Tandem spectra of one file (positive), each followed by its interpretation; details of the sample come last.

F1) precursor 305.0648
69.070 ... 3.7; 111.044 ... 8.7 [C6H7O2+]; 111.117 ... 3.0; 123.044 ... 35.1 [C7H7O2+]; 139.039 ... 3.5 [C7H7O3+]; 149.023 ... 3.3 [C8H5O3+]; 153.018 ... 100.0 [C7H5O4+]; 154.021 ... 4.5; 161.024 ... 4.1 [C9H5O3+]; 167.034 ... 8.2 [C8H7O4+];
195.029 ... 13.3 [C9H7O5+]; 213.054 ... 4.2 [C13H9O3+ (loss of C2H4O4)]; 231.065 ... 85.4 [C13H11O4+ (loss of C2H2O3)]; 232.068 ... 7.5; 241.049 ... 13.3 [C14H9O4+ (loss of CH2O2 + H2O)]; 259.060 ... 38.5 [C14H11O5+ (loss of CH2O2)]; 260.063 ... 2.9; 287.055 ... 10.1 [C15H11O6+ (loss of H2O)]
What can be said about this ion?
Level 2: Taxifolin | C15H12O7 | [M+H]+ | O=C1c2c(O)cc(O)cc2OC(c2ccc(O)c(O)c2)C1O Ambiguous: 2-(3,4-dihydroxyphenyl)-3,5,7-trihydroxy-2,3-dihydrochromen-4-one (O=C1C(O)c2c(O)cc(O)cc2OC1c1ccc(O)c(O)c1) fits too. Compound class: Flavonoids. tR 502 s.

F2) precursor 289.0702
107.049 ... 10.0; 119.085 ... 4.2; 123.044 ... 6.2 [C7H7O2+]; 145.028 ... 7.1 [C9H5O2+]; 153.018 ... 55.6 [C7H5O4+]; 163.039 ... 100.0 [C9H7O3+]; 164.042 ... 5.0; 179.034 ... 10.2 [C9H7O4+]; 191.068 ... 3.7; 197.060 ... 5.5;
215.070 ... 6.0; 225.054 ... 13.6; 243.064 ... 7.4; 253.047 ... 8.9 [C15H9O4+ (loss of 2 H2O)]; 271.060 ... 17.2 [C15H11O5+ (loss of H2O)]; 289.070 ... 61.2 [C15H13O6+ (precursor)]
What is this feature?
Level 3: C15H12O6 | [M+H]+ | 3-(3,4-Dihydroxyphenyl)-1-(2,4,6-trihydroxyphenyl)prop-2-en-1-one or isomer | O=C(C=Cc1ccc(O)c(O)c1)c1c(O)cc(O)cc1O Could also be O=C1c2cc(O)cc(O)c2OCC1c1ccc(O)c(O)c1. (Phenylpropanoids and polyketides / Linear 1,3-diarylpropanoids). tR 559 s.

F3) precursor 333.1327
78.905 ... 2.1; 79.054 ... 4.8; 80.096 ... 2.0; 91.054 ... 16.1; 92.058 ... 2.7; 105.070 ... 2.7 [C8H9+]; 107.049 ... 37.8 [C7H7O+]; 125.061 ... 2.0 [C7H9O2+]; 138.031 ... 2.3; 149.059 ... 10.2;
153.054 ... 100.0 [C8H9O3+]; 154.058 ... 3.5; 161.060 ... 4.6 [C10H9O2+]; 167.070 ... 73.4 [C9H11O3+]; 175.935 ... 2.2; 179.070 ... 3.9; 240.268 ... 14.0; 278.231 ... 2.3
Identity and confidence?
C18H20O6, [M+H]+: Duartin (-) or an isomer (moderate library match). C1Oc2c(ccc(O)c2OC)CC1c1ccc(OC)c(O)c1OC. Compound class: Phenylpropanoids and polyketides / Isoflavonoids. tR 612 s.

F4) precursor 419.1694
81.034 ... 5.4; 107.050 ... 7.2; 145.064 ... 63.0 [C10H9O+]; 149.024 ... 10.6; 167.070 ... 67.3 [C9H11O3+]; 173.059 ... 76.4 [C11H9O2+]; 187.076 ... 10.2 [C12H11O2+]; 190.063 ... 26.9; 205.086 ... 100.0 [C12H13O3+]; 217.085 ... 72.3 [C13H13O3+];
217.822 ... 5.5; 222.053 ... 5.7; 315.085 ... 14.6 [C17H15O6+]; 330.108 ... 41.5
Which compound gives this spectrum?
Tentative: syringaresinol (C22H26O8, [M+H]+), COc1cc(C2OCC3C(c4cc(OC)c(O)c(OC)c4)OCC23)cc(OC)c1O, or a close isomer. (Lignans, neolignans and related compounds / Furanoid lignans). tR 539 s.

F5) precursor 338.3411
55.055 ... 41.8; 57.070 ... 34.1 [C4H9+]; 67.054 ... 39.8 [C5H7+]; 69.070 ... 100.0 [C5H9+]; 71.085 ... 19.5 [C5H11+]; 81.070 ... 92.7 [C6H9+]; 83.085 ... 88.8 [C6H11+]; 93.070 ... 37.7 [C7H9+]; 95.085 ... 81.8 [C7H11+]; 97.065 ... 30.6 [C6H9O+];
97.101 ... 83.4 [C7H13+]; 100.076 ... 25.4 [C5H10NO+]; 107.086 ... 28.9 [C8H11+]; 109.101 ... 48.2 [C8H13+]; 111.080 ... 31.3 [C7H11O+]; 111.117 ... 24.3 [C8H15+]; 114.091 ... 31.3 [C6H12NO+]; 121.101 ... 52.5 [C9H13+]; 123.117 ... 21.1 [C9H15+]; 128.107 ... 27.1 [C7H14NO+];
135.117 ... 74.9 [C10H15+]; 139.112 ... 18.3 [C9H15O+]; 149.132 ... 48.5 [C11H17+]; 163.148 ... 29.8 [C12H19+]; 177.164 ... 18.6 [C13H21+]; 303.304 ... 33.9 [C22H39+ (loss of H2O + NH3)]; 321.314 ... 23.4 [C22H41O+ (loss of NH3)]; 338.341 ... 33.8 [C22H44NO+ (precursor)]
What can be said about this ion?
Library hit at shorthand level: FA 22:1 amide | C22H43NO | [M+H]+. Double-bond position and branching are not determined. Compound class: fatty acid amide. tR 852 s.

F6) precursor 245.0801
107.049 ... 39.0 [C7H7O+]; 109.064 ... 3.7; 111.044 ... 5.3 [C6H7O2+]; 120.987 ... 3.5; 124.136 ... 3.7; 127.868 ... 3.4; 130.164 ... 3.7; 135.044 ... 100.0 [C8H7O2+]; 136.051 ... 5.2; 197.817 ... 3.3;
199.075 ... 20.4 [C13H11O2+ (loss of CH2O2)]; 227.070 ... 4.0 [C14H11O3+ (loss of H2O)]; 245.081 ... 13.2 [C14H13O4+ (precursor)]
Which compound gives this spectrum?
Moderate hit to piceatannol, Oc1cc(O)cc(C=Cc2ccc(O)c(O)c2)c1; C14H12O4 as [M+H]+. The formula is firmer than the structure. (Stilbenes). tR 404 s.

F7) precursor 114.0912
59.049 ... 0.5; 67.054 ... 1.9 [C5H7+ (loss of CH5NO)]; 68.049 ... 1.5 [C4H6N+ (loss of C2H6O)]; 69.070 ... 11.3 [C5H9+ (loss of CH3NO)]; 70.065 ... 3.1; 72.081 ... 0.7 [C4H10N+ (loss of C2H2O)]; 72.937 ... 8.5; 73.065 ... 2.6; 77.006 ... 0.5; 79.054 ... 7.4 [C6H7+ (loss of H2O + NH3)];
80.013 ... 1.2; 96.081 ... 10.7 [C6H10N+ (loss of H2O)]; 97.065 ... 4.5 [C6H9O+ (loss of NH3)]; 98.024 ... 0.8; 114.091 ... 100.0 [C6H12NO+ (precursor)]
Annotation?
Tentative: Aminocaproic acid (C6H13NO2, [M+H-H2O]+), NCCCCCC(=O)O, or a close isomer. (Lipids and lipid-like molecules / Fatty Acyls). tR 82 s.

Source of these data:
The study covers: Bacteria, Fungi
Mass spectrometer: Q Exactive Plus
Study design: Thirty wood species were naturally inoculated, wetted and held at high humidity to study how wood extractive chemistry relates to microbial growth. Wood shavings and surface swab extracts were profiled by reverse phase LC-MS/MS.
Material: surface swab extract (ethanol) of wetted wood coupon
Method: reverse phase LC-MS/MS, Q Exactive Plus
Extract: ethanol swab extract
Data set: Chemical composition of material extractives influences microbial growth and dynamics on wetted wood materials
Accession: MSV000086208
